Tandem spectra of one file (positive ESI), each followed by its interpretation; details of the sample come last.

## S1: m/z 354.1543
85.0289 4;
135.0802 2;
149.0963 2;
178.1226 100 = C11H16NO+;
290.1003 2;
308.1131 2;
318.0969 3;
319.1232 3;
336.1050 5;
336.1448 2;
337.1369 5;
354.1554 22 = C17H24NO7+ (precursor)
Annotation: Likely formula C17H23NO7 ([M+H]+, ion C17H24NO7+). Class: Organooxygen compounds. It comes off at 159 s.

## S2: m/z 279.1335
136.0755 8 = C8H10NO+;
149.0231 8 = C8H5O3+;
163.0864 5 = C9H11N2O+;
216.1019 5 = C13H14NO2+ (loss of CH5NO2);
217.0984 5;
217.1342 5 = C13H17N2O+ (loss of CH2O3);
220.0966 14 = C12H14NO3+ (loss of C2H5NO);
233.1295 16 = C13H17N2O2+ (loss of CH2O2);
243.1142 6;
247.1075 9 = C13H15N2O3+ (loss of CH4O);
261.0865 6;
261.1231 30 = C14H17N2O3+ (loss of H2O);
262.1074 7 = C14H16NO4+ (loss of NH3);
279.1344 100 = C14H19N2O4+ (precursor)
Annotation: The ion is C14H19N2O4+. It comes off at 160 s.

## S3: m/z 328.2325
87.0446 18 = C4H7O2+;
89.0602 100 = C4H9O2+;
99.0444 14 = C5H7O2+;
103.0394 74 = C4H7O3+;
103.0759 14 = C5H11O2+;
133.0859 77 = C6H13O3+;
177.1123 25 = C8H17O4+;
247.0953 14;
275.0897 13;
283.1750 100 = C12H27O7+ (loss of C2H7N);
292.1189 13;
293.1041 23;
310.1297 27;
311.1192 22
Annotation: Likely formula C14H30O7 ([M+NH4]+, ion C14H34NO7+). It comes off at 160 s.

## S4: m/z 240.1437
87.0446 3;
89.0602 98 = C4H9O2+;
103.0757 8 = C5H11O2+;
107.0706 7 = C4H11O3+;
117.0548 21 = C5H9O3+;
133.0859 55 = C6H13O3+;
151.0966 9 = C6H15O4+ (loss of C3H7NO2);
177.1121 10 = C8H17O4+ (loss of CH5NO2);
194.0801 5;
195.1227 100 = C8H19O5+ (loss of CH3NO);
205.1069 5 = C9H17O5+ (loss of H2O + NH3);
222.0757 5;
222.1115 7;
223.1178 24 = C9H19O6+ (loss of NH3)
Annotation: The ion is C9H22NO6+. It comes off at 161 s.

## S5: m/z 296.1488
85.0289 100 = C4H5O2+;
86.0969 4;
107.0495 11 = C7H7O+;
232.0951 6;
237.0751 10 = C12H13O5+ (loss of C3H9N);
250.1053 5;
251.1406 3;
260.0908 4;
278.0658 3;
278.1035 12;
278.1404 7;
278.1760 4;
279.1337 8;
296.1508 70 = C15H22NO5+ (precursor)
Annotation: The ion is C15H22NO5+. It comes off at 161 s.

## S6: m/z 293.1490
123.0805 4 = C8H11O+;
124.0756 3 = C7H10NO+;
136.0758 5 = C8H10NO+;
151.0753 6 = C9H11O2+;
169.0860 11 = C9H13O3+;
181.0858 17 = C10H13O3+;
231.1491 4 = C14H19N2O+ (loss of CH2O3);
247.1096 6;
247.1449 8 = C14H19N2O2+ (loss of CH2O2);
261.1261 3;
275.1024 10;
275.1392 24 = C15H19N2O3+ (loss of H2O);
276.1229 3 = C15H18NO4+ (loss of NH3);
293.1513 100 = C15H21N2O4+ (precursor)
Annotation: Likely formula C15H20N2O4 ([M+H]+, ion C15H21N2O4+). It comes off at 162 s.

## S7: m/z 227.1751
83.0860 4 = C6H11+;
100.1124 100 = C6H14N+;
209.1646 30 = C12H21N2O+ (loss of H2O);
227.1751 39 = C12H23N2O2+ (precursor)
Annotation: The ion is C12H23N2O2+. It comes off at 164 s.

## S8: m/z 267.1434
89.0602 13 = C4H9O2+;
99.0445 47 = C5H7O2+;
110.0969 3;
117.0548 100 = C5H9O3+;
133.0860 6 = C6H13O3+;
161.0807 3;
161.0958 2;
195.1229 5 = C8H19O5+ (loss of C3H4O2);
204.1021 3;
207.0769 5;
222.1117 3;
231.1118 3;
249.1228 11;
250.1069 6
Annotation: Likely formula C11H22O7 ([M+H]+, ion C11H23O7+). It comes off at 164 s.

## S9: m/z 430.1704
285.1118 31 = C17H17O4+;
313.1076 36 = C18H17O5+;
331.0807 35 = C17H15O7+ (loss of C2H13NO3);
331.1174 71 = C18H19O6+ (loss of CH9NO4);
349.0921 49 = C17H17O8+ (loss of C2H11NO2);
349.1284 63 = C18H21O7+ (loss of CH7NO3);
359.1127 61 = C19H19O7+ (loss of H9NO3);
367.0977 30;
367.1442 28;
377.0847 50;
377.1233 100 = C19H21O8+ (loss of 2 H2O + NH3);
395.0879 65;
395.1393 75;
413.1528 34
Annotation: Likely formula C19H24O10 ([M+NH4]+, ion C19H28NO10+). It comes off at 165 s.

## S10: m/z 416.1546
243.1017 28 = C15H15O3+;
271.0969 31 = C16H15O4+;
289.1075 39 = C16H17O5+;
299.0918 28 = C17H15O5+;
317.1022 59 = C17H17O6+ (loss of CH9NO4);
317.1391 36;
335.1127 69 = C17H19O7+ (loss of CH7NO3);
345.0968 30 = C18H17O7+ (loss of H9NO3);
345.1333 35;
353.1239 42 = C17H21O8+ (loss of CH5NO2);
363.1077 89 = C18H19O8+ (loss of 2 H2O + NH3);
363.1451 35;
381.1174 100 = C18H21O9+ (loss of H2O + NH3);
399.1281 35 = C18H23O10+ (loss of NH3)
Annotation: Likely formula C18H22O10 ([M+NH4]+, ion C18H26NO10+). It comes off at 174 s.

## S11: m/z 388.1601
243.1013 29 = C15H15O3+;
261.1120 44 = C15H17O4+;
271.0965 31 = C16H15O4+;
289.1073 70 = C16H17O5+ (loss of CH9NO4);
307.0812 32 = C15H15O7+ (loss of C2H11NO2);
307.1174 73 = C16H19O6+ (loss of CH7NO3);
317.1015 44 = C17H17O6+ (loss of H9NO3);
325.1234 29;
335.0755 27;
335.1124 96 = C17H19O7+ (loss of 2 H2O + NH3);
335.1488 30;
353.0855 44;
353.1232 100 = C17H21O8+ (loss of H2O + NH3);
371.1351 31 = C17H23O9+ (loss of NH3)
Annotation: Likely formula C17H22O9 ([M+NH4]+, ion C17H26NO9+). It comes off at 176 s.

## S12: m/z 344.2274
87.0446 3;
89.0602 100 = C4H9O2+ from *CCOCCO;
133.0860 69 = C6H13O3+ from *CCOCCOCCO;
177.1121 15 = C8H17O4+ from *CCOCCOCCOCCO;
221.1380 2;
239.1487 3;
283.1751 4;
291.0859 2;
291.1227 2;
309.0968 3;
309.1336 2;
327.2011 32 = C14H31O8+ (loss of NH3)
Annotation: C14H30O8, seen as [M+NH4]+; assigned to heptaethylene glycol, OCCOCCOCCOCCOCCOCCOCCO. It comes off at 177 s.
Ranked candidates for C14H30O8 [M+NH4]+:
  heptaethylene glycol, OCCOCCOCCOCCOCCOCCOCCO: 0.95
  something else: 0.05

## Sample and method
Source given for the study: environmental samples
Mass spectrometer: Q Exactive
Method: C18 reverse phase, Q Exactive
Depth (m): 10
Material: seawater dissolved organic matter
Extract: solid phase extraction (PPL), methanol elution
Setting: nearshore
Title: DOM samples from Aruba 2019
